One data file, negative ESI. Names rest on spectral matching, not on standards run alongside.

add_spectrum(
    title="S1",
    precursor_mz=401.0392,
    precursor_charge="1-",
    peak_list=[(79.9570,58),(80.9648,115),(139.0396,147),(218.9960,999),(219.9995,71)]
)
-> Level 4: C13H14N4O9S | [M-H]-. Retention time: 133 s. CE 35.
Peak formulas, by exact mass: 218.9960 C7H7O6S-; 139.0396 C7H7O3-; 80.9648 HO3S-

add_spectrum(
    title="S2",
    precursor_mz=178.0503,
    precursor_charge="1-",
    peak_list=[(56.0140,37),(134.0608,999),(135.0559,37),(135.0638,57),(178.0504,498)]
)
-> The ion is C9H8NO3-. Retention time: 135 s. CE 35.
Peak formulas, by exact mass: 178.0504 C9H8NO3- precursor; 134.0608 C8H8NO- (loss of CO2)

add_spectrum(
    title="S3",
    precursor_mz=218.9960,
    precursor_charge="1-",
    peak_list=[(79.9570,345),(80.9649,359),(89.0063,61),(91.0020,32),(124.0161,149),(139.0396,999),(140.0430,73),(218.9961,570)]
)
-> The ion is C7H7O6S-. Likely class: Organic sulfuric acids and derivatives. Retention time: 137 s. CE 35.
Peak formulas, by exact mass: 218.9961 C7H7O6S- precursor; 139.0396 C7H7O3- (loss of SO3); 124.0161 C6H4O3-•; 89.0063 C3H5OS-; 80.9649 HO3S-

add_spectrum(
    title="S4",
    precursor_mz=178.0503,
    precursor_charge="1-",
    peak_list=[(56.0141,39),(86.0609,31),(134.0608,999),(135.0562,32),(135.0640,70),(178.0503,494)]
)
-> The ion is C9H8NO3-. Retention time: 133 s. CE 35.
Peak formulas, by exact mass: 178.0503 C9H8NO3- precursor; 134.0608 C8H8NO- (loss of CO2)

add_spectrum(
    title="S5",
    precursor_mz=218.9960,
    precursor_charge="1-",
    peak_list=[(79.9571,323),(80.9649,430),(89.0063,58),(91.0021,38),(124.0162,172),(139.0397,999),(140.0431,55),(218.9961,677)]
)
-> The ion is C7H7O6S-. Likely class: Organic sulfuric acids and derivatives. Retention time: 136 s. CE 35.
Peak formulas, by exact mass: 218.9961 C7H7O6S- precursor; 139.0397 C7H7O3- (loss of SO3); 124.0162 C6H4O3-•; 89.0063 C3H5OS-; 80.9649 HO3S-

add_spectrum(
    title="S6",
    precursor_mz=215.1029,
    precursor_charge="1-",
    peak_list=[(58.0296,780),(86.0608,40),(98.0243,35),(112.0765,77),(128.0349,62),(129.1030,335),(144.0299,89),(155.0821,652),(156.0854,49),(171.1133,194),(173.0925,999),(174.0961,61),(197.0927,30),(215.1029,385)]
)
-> The ion is C9H15N2O4-. Likely class: Carboxylic acids and derivatives. Retention time: 136 s. CE 35.
Peak formulas, by exact mass: 215.1029 C9H15N2O4- precursor; 173.0925 C7H13N2O3- (loss of C2H2O); 171.1133 C8H15N2O2- (loss of CO2); 155.0821 C7H11N2O2- (loss of C2H4O2); 144.0299 C5H6NO4- (loss of C4H9N); 129.1030 C6H13N2O- (loss of C3H2O3); 128.0349 C5H6NO3- (loss of C4H9NO); 112.0765 C6H10NO-; 86.0608 C4H8NO-; 58.0296 C2H4NO-

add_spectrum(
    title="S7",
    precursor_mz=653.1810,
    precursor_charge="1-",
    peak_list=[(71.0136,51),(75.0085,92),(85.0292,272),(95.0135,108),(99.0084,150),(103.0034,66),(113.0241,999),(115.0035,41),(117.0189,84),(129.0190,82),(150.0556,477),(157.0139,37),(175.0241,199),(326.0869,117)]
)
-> The ion is C28H33N2O16-. Likely class: Organooxygen compounds. Retention time: 139 s. CE 35.
Possible structures for C14H17NO8 [2M-H]- (probability): Acetaminophen glucuronide, CC(=O)Nc1ccc(OC2OC(C(=O)O)C(O)C(O)C2O)cc1 (0.30); not listed (0.70)
Peak formulas, by exact mass: 326.0869 C14H16NO8-; 175.0241 C6H7O6-; 150.0556 C8H8NO2-; 129.0190 C5H5O4-; 117.0189 C4H5O4-; 115.0035 C4H3O4-; 113.0241 C5H5O3-; 103.0034 C3H3O4-; 99.0084 C4H3O3-; 95.0135 C5H3O2-; 85.0292 C4H5O2-; 75.0085 C2H3O3-; 71.0136 C3H3O2-

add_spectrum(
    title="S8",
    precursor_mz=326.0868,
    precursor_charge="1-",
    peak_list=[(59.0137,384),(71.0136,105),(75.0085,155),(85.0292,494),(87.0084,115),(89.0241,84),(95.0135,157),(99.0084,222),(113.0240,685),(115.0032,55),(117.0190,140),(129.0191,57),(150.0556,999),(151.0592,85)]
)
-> [M-H]- of Acetaminophen glucuronide (C14H17NO8); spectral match. CC(=O)Nc1ccc(OC2OC(C(=O)O)C(O)C(O)C2O)cc1 No standard was run, so an isomer is possible. Retention time: 138 s. CE 35.
Peak formulas, by exact mass: 150.0556 C8H8NO2-; 129.0191 C5H5O4-; 117.0190 C4H5O4-; 115.0032 C4H3O4-; 113.0240 C5H5O3-; 99.0084 C4H3O3-; 95.0135 C5H3O2-; 89.0241 C3H5O3-; 87.0084 C3H3O3-; 85.0292 C4H5O2-; 75.0085 C2H3O3-; 71.0136 C3H3O2-; 59.0137 C2H3O2-

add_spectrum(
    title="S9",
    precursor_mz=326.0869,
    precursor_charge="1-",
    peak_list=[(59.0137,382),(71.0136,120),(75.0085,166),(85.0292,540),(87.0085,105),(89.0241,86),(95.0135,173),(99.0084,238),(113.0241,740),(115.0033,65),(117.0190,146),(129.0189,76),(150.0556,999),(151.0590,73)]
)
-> Level 2: Acetaminophen glucuronide | C14H17NO8 | [M-H]- | CC(=O)Nc1ccc(OC2OC(C(=O)O)C(O)C(O)C2O)cc1 Isomers are not excluded. (Organic oxygen compounds / Organooxygen compounds). Retention time: 135 s. CE 35.
Peak formulas, by exact mass: 150.0556 C8H8NO2-; 129.0189 C5H5O4-; 117.0190 C4H5O4-; 115.0033 C4H3O4-; 113.0241 C5H5O3-; 99.0084 C4H3O3-; 95.0135 C5H3O2-; 89.0241 C3H5O3-; 87.0085 C3H3O3-; 85.0292 C4H5O2-; 75.0085 C2H3O3-; 71.0136 C3H3O2-; 59.0137 C2H3O2-

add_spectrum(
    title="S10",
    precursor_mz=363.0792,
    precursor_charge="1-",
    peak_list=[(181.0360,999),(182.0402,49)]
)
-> The ion is C12H11N8O6-. Likely class: Imidazopyrimidines. Retention time: 135 s. CE 35.
Peak formulas, by exact mass: 181.0360 C6H5N4O3-

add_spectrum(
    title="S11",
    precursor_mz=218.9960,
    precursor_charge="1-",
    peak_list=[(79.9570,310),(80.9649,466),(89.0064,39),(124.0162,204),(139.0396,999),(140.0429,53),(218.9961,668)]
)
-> The ion is C7H7O6S-. Likely class: Organic sulfuric acids and derivatives. Retention time: 133 s. CE 35.
Peak formulas, by exact mass: 218.9961 C7H7O6S- precursor; 139.0396 C7H7O3- (loss of SO3); 124.0162 C6H4O3-•; 80.9649 HO3S-

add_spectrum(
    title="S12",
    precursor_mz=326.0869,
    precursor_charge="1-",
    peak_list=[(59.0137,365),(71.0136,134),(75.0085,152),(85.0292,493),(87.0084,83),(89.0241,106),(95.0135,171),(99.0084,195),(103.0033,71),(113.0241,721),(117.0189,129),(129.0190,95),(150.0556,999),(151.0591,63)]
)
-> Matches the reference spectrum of Acetaminophen glucuronide. Formula C14H17NO8, ion [M-H]-, structure CC(=O)Nc1ccc(OC2OC(C(=O)O)C(O)C(O)C2O)cc1. Isomers are not excluded. Retention time: 134 s. CE 35.
Peak formulas, by exact mass: 150.0556 C8H8NO2-; 129.0190 C5H5O4-; 117.0189 C4H5O4-; 113.0241 C5H5O3-; 103.0033 C3H3O4-; 99.0084 C4H3O3-; 95.0135 C5H3O2-; 89.0241 C3H5O3-; 87.0084 C3H3O3-; 85.0292 C4H5O2-; 75.0085 C2H3O3-; 71.0136 C3H3O2-; 59.0137 C2H3O2-

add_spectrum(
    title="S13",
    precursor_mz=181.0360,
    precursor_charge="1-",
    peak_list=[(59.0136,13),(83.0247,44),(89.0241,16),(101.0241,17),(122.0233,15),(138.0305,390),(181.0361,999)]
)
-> The ion is C6H5N4O3-. Retention time: 135 s. CE 35.
Peak formulas, by exact mass: 181.0361 C6H5N4O3- precursor; 138.0305 C5H4N3O2- (loss of HNCO); 83.0247 C3H3N2O- (loss of C3H2N2O2)

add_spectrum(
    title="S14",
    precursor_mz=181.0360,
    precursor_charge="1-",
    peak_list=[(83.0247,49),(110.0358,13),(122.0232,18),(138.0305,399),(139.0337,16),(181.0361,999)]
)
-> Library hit: 1-methyluric acid; C6H6N4O3; [M-H]-; c1(=O)[nH]c2[nH]c(=O)n(C)c(=O)c2[nH]1. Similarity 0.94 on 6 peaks. Retention time: 133 s. CE 35.
Peak formulas, by exact mass: 181.0361 C6H5N4O3- precursor; 138.0305 C5H4N3O2- (loss of HNCO); 110.0358 C4H4N3O- (loss of C2HNO2); 83.0247 C3H3N2O- (loss of C3H2N2O2)

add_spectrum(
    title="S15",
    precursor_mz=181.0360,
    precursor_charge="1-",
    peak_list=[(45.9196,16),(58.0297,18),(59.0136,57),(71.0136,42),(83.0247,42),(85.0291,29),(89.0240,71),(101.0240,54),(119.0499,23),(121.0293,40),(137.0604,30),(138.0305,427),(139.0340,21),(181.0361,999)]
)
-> The ion is C6H5N4O3-. Likely class: Imidazopyrimidines. Retention time: 138 s. CE 35.
Peak formulas, by exact mass: 181.0361 C6H5N4O3- precursor; 138.0305 C5H4N3O2- (loss of HNCO); 85.0291 C4H5O2- (loss of C2N4O); 83.0247 C3H3N2O- (loss of C3H2N2O2); 71.0136 C3H3O2-; 59.0136 C2H3O2-

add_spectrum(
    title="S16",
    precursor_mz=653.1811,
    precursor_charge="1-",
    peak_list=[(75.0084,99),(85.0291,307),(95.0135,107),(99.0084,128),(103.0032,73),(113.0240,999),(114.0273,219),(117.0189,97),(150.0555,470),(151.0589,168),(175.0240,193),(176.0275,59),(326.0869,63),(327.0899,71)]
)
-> The ion is C28H33N2O16-. Likely class: Organooxygen compounds. Retention time: 137 s. CE 35.
Possible structures for C14H17NO8 [2M-H]- (probability): Acetaminophen glucuronide, CC(=O)Nc1ccc(OC2OC(C(=O)O)C(O)C(O)C2O)cc1 (0.30); not listed (0.70)
Peak formulas, by exact mass: 326.0869 C14H16NO8-; 175.0240 C6H7O6-; 150.0555 C8H8NO2-; 117.0189 C4H5O4-; 113.0240 C5H5O3-; 103.0032 C3H3O4-; 99.0084 C4H3O3-; 95.0135 C5H3O2-; 85.0291 C4H5O2-; 75.0084 C2H3O3-

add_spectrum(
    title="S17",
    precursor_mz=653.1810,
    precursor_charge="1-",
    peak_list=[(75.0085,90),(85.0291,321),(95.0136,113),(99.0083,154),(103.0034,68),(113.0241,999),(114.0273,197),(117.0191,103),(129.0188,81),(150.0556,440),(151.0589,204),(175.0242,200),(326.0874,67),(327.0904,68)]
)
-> The ion is C28H33N2O16-. Likely class: Organooxygen compounds. Retention time: 138 s. CE 35.
Possible structures for C14H17NO8 [2M-H]- (probability): Acetaminophen glucuronide, CC(=O)Nc1ccc(OC2OC(C(=O)O)C(O)C(O)C2O)cc1 (0.30); not listed (0.70)
Peak formulas, by exact mass: 326.0874 C14H16NO8-; 175.0242 C6H7O6-; 150.0556 C8H8NO2-; 129.0188 C5H5O4-; 117.0191 C4H5O4-; 113.0241 C5H5O3-; 103.0034 C3H3O4-; 99.0083 C4H3O3-; 95.0136 C5H3O2-; 85.0291 C4H5O2-; 75.0085 C2H3O3-

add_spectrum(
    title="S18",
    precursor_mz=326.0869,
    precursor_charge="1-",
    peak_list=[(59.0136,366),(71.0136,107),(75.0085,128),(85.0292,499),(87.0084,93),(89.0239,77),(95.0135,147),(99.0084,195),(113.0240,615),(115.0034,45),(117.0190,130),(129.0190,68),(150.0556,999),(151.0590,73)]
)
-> Acetaminophen glucuronide, C14H17NO8, [M-H]-, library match (level 2). SMILES CC(=O)Nc1ccc(OC2OC(C(=O)O)C(O)C(O)C2O)cc1 A positional isomer or stereoisomer could give the same spectrum. Retention time: 137 s. CE 35.
Peak formulas, by exact mass: 150.0556 C8H8NO2-; 129.0190 C5H5O4-; 117.0190 C4H5O4-; 115.0034 C4H3O4-; 113.0240 C5H5O3-; 99.0084 C4H3O3-; 95.0135 C5H3O2-; 89.0239 C3H5O3-; 87.0084 C3H3O3-; 85.0292 C4H5O2-; 75.0085 C2H3O3-; 71.0136 C3H3O2-; 59.0136 C2H3O2-

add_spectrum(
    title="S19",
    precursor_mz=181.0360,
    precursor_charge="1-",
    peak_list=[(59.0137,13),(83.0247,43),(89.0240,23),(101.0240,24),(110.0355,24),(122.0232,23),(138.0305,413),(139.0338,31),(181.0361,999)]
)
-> The ion is C6H5N4O3-. Retention time: 136 s. CE 35.
Peak formulas, by exact mass: 181.0361 C6H5N4O3- precursor; 138.0305 C5H4N3O2- (loss of HNCO); 110.0355 C4H4N3O- (loss of C2HNO2); 83.0247 C3H3N2O- (loss of C3H2N2O2)

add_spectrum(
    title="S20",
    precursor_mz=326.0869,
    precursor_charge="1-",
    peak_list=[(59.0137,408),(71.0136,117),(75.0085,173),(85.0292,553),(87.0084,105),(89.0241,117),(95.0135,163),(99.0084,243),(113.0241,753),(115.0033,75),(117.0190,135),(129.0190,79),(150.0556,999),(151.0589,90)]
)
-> C14H17NO8, seen as [M-H]-. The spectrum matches Acetaminophen glucuronide, CC(=O)Nc1ccc(OC2OC(C(=O)O)C(O)C(O)C2O)cc1 (MSI level 2). Isomers are not excluded. Retention time: 134 s. CE 35.
Peak formulas, by exact mass: 150.0556 C8H8NO2-; 129.0190 C5H5O4-; 117.0190 C4H5O4-; 115.0033 C4H3O4-; 113.0241 C5H5O3-; 99.0084 C4H3O3-; 95.0135 C5H3O2-; 89.0241 C3H5O3-; 87.0084 C3H3O3-; 85.0292 C4H5O2-; 75.0085 C2H3O3-; 71.0136 C3H3O2-; 59.0137 C2H3O2-

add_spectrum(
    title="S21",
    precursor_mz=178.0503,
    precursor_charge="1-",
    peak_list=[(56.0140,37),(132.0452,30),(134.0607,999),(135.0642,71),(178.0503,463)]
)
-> The ion is C9H8NO3-. Retention time: 138 s. CE 35.
Peak formulas, by exact mass: 178.0503 C9H8NO3- precursor; 134.0607 C8H8NO- (loss of CO2)

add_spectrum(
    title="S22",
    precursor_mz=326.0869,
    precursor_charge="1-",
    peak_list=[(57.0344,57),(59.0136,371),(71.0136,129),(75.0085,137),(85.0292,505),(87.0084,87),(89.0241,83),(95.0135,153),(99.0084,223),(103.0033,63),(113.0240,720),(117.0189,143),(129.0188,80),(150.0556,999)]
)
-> Level 2: Acetaminophen glucuronide | C14H17NO8 | [M-H]- | c1cc(OC2OC(C(=O)O)C(O)C(O)C2O)ccc1NC(C)=O Regioisomers cannot be ruled out by MS2. Retention time: 136 s. CE 35.
Peak formulas, by exact mass: 150.0556 C8H8NO2-; 129.0188 C5H5O4-; 117.0189 C4H5O4-; 113.0240 C5H5O3-; 103.0033 C3H3O4-; 99.0084 C4H3O3-; 95.0135 C5H3O2-; 89.0241 C3H5O3-; 87.0084 C3H3O3-; 85.0292 C4H5O2-; 75.0085 C2H3O3-; 71.0136 C3H3O2-; 59.0136 C2H3O2-; 57.0344 C3H5O-

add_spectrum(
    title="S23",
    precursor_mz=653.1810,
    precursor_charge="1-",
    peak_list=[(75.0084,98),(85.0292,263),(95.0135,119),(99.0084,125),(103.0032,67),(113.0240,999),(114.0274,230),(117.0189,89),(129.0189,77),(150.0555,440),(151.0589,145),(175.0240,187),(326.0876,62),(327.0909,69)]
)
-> The ion is C28H33N2O16-. Likely class: Organooxygen compounds. Retention time: 139 s. CE 35.
Possible structures for C14H17NO8 [2M-H]- (probability): Acetaminophen glucuronide, CC(=O)Nc1ccc(OC2OC(C(=O)O)C(O)C(O)C2O)cc1 (0.30); not listed (0.70)
Peak formulas, by exact mass: 326.0876 C14H16NO8-; 175.0240 C6H7O6-; 150.0555 C8H8NO2-; 129.0189 C5H5O4-; 117.0189 C4H5O4-; 113.0240 C5H5O3-; 103.0032 C3H3O4-; 99.0084 C4H3O3-; 95.0135 C5H3O2-; 85.0292 C4H5O2-; 75.0084 C2H3O3-

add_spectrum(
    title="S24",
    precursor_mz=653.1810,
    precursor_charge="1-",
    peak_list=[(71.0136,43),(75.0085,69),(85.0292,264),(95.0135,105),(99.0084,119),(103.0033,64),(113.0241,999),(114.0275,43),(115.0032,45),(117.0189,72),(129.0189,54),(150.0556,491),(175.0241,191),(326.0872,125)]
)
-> The ion is C28H33N2O16-. Likely class: Organooxygen compounds. Retention time: 136 s. CE 35.
Possible structures for C14H17NO8 [2M-H]- (probability): Acetaminophen glucuronide, CC(=O)Nc1ccc(OC2OC(C(=O)O)C(O)C(O)C2O)cc1 (0.30); not listed (0.70)
Peak formulas, by exact mass: 326.0872 C14H16NO8-; 175.0241 C6H7O6-; 150.0556 C8H8NO2-; 129.0189 C5H5O4-; 117.0189 C4H5O4-; 115.0032 C4H3O4-; 113.0241 C5H5O3-; 103.0033 C3H3O4-; 99.0084 C4H3O3-; 95.0135 C5H3O2-; 85.0292 C4H5O2-; 75.0085 C2H3O3-; 71.0136 C3H3O2-

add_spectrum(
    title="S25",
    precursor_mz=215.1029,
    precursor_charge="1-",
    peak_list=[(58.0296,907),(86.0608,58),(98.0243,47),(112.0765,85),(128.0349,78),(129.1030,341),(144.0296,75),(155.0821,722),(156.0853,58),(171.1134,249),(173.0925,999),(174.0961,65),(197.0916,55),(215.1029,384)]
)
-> The ion is C9H15N2O4-. Likely class: Carboxylic acids and derivatives. Retention time: 135 s. CE 35.
Peak formulas, by exact mass: 215.1029 C9H15N2O4- precursor; 197.0916 C9H13N2O3- (loss of H2O); 173.0925 C7H13N2O3- (loss of C2H2O); 171.1134 C8H15N2O2- (loss of CO2); 155.0821 C7H11N2O2- (loss of C2H4O2); 144.0296 C5H6NO4- (loss of C4H9N); 129.1030 C6H13N2O- (loss of C3H2O3); 128.0349 C5H6NO3- (loss of C4H9NO); 112.0765 C6H10NO-; 98.0243 C4H4NO2-; 86.0608 C4H8NO-; 58.0296 C2H4NO-

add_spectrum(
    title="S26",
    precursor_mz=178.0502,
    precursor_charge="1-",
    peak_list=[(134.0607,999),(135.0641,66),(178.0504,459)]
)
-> The ion is C9H8NO3-. Retention time: 139 s. CE 35.
Peak formulas, by exact mass: 178.0504 C9H8NO3- precursor; 134.0607 C8H8NO- (loss of CO2)

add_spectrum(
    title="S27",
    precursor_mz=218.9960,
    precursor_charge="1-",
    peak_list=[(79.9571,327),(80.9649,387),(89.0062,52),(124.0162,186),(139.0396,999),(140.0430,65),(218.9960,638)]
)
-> The ion is C7H7O6S-. Likely class: Organic sulfuric acids and derivatives. Retention time: 135 s. CE 35.
Peak formulas, by exact mass: 218.9960 C7H7O6S- precursor; 139.0396 C7H7O3- (loss of SO3); 124.0162 C6H4O3-•; 89.0062 C3H5OS-; 80.9649 HO3S-

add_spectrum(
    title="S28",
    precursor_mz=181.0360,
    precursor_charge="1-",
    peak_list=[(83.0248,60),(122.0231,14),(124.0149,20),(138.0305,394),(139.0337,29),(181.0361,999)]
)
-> The ion is C6H5N4O3-. Likely class: Imidazopyrimidines. Retention time: 134 s. CE 35.
Peak formulas, by exact mass: 181.0361 C6H5N4O3- precursor; 138.0305 C5H4N3O2- (loss of HNCO); 124.0149 C4H2N3O2- (loss of C2H3NO); 83.0248 C3H3N2O- (loss of C3H2N2O2)

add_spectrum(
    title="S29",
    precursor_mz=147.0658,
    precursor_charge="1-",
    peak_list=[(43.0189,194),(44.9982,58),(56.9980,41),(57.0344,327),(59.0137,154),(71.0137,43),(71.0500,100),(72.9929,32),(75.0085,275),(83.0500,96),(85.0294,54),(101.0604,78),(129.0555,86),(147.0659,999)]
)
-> The ion is C6H11O4-. Retention time: 134 s. CE 35.
Peak formulas, by exact mass: 147.0659 C6H11O4- precursor; 129.0555 C6H9O3- (loss of H2O); 101.0604 C5H9O2- (loss of CH2O2); 85.0294 C4H5O2- (loss of C2H6O2); 83.0500 C5H7O- (loss of CH2O2 + H2O); 75.0085 C2H3O3- (loss of C4H8O); 72.9929 C2HO3- (loss of C4H10O); 71.0500 C4H7O- (loss of C2H4O3); 71.0137 C3H3O2- (loss of C3H8O2); 59.0137 C2H3O2- (loss of C4H8O2); 57.0344 C3H5O- (loss of C3H6O3); 56.9980 C2HO2- (loss of C4H10O2); 44.9982 CHO2-; 43.0189 C2H3O-

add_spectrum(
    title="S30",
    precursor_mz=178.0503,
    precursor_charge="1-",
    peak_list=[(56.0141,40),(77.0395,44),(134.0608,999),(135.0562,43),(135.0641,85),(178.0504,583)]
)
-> The ion is C9H8NO3-. Retention time: 134 s. CE 35.
Peak formulas, by exact mass: 178.0504 C9H8NO3- precursor; 134.0608 C8H8NO- (loss of CO2); 77.0395 C6H5-

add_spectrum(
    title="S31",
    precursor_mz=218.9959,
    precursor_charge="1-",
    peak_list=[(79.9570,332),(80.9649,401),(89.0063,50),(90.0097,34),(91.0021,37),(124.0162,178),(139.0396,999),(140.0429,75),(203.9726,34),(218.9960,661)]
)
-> The ion is C7H7O6S-. Likely class: Organic sulfuric acids and derivatives. Retention time: 138 s. CE 35.
Peak formulas, by exact mass: 218.9960 C7H7O6S- precursor; 139.0396 C7H7O3- (loss of SO3); 124.0162 C6H4O3-•; 89.0063 C3H5OS-; 80.9649 HO3S-

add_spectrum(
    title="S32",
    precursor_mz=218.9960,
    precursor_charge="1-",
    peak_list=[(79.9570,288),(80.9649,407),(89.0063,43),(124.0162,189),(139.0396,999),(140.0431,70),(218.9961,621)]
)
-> The ion is C7H7O6S-. Likely class: Organic sulfuric acids and derivatives. Retention time: 134 s. CE 35.
Peak formulas, by exact mass: 218.9961 C7H7O6S- precursor; 139.0396 C7H7O3- (loss of SO3); 124.0162 C6H4O3-•; 89.0063 C3H5OS-; 80.9649 HO3S-

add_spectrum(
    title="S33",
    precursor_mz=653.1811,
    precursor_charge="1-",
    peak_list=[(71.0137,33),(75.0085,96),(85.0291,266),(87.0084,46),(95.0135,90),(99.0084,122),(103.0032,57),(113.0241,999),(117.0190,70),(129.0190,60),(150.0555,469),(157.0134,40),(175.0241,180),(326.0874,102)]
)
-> The ion is C28H33N2O16-. Likely class: Organooxygen compounds. Retention time: 137 s. CE 35.
Possible structures for C14H17NO8 [2M-H]- (probability): Acetaminophen glucuronide, CC(=O)Nc1ccc(OC2OC(C(=O)O)C(O)C(O)C2O)cc1 (0.30); not listed (0.70)
Peak formulas, by exact mass: 326.0874 C14H16NO8-; 175.0241 C6H7O6-; 157.0134 C6H5O5-; 150.0555 C8H8NO2-; 129.0190 C5H5O4-; 117.0190 C4H5O4-; 113.0241 C5H5O3-; 103.0032 C3H3O4-; 99.0084 C4H3O3-; 95.0135 C5H3O2-; 87.0084 C3H3O3-; 85.0291 C4H5O2-; 75.0085 C2H3O3-

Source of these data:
Mass spectrometer: Thermo Orbitrap Exploris 480
Preparation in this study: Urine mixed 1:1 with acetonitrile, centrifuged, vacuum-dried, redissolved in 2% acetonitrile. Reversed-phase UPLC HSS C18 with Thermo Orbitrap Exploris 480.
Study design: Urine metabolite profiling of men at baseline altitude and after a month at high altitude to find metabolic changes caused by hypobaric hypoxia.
Sample metadata: run type: pooled QC; sample source: Solvent Mixture; material: Urine; chromatography: Reversed phase; ACQUITY UPLC HSS C18 (100 x 2.1mm,1.8um)
Study: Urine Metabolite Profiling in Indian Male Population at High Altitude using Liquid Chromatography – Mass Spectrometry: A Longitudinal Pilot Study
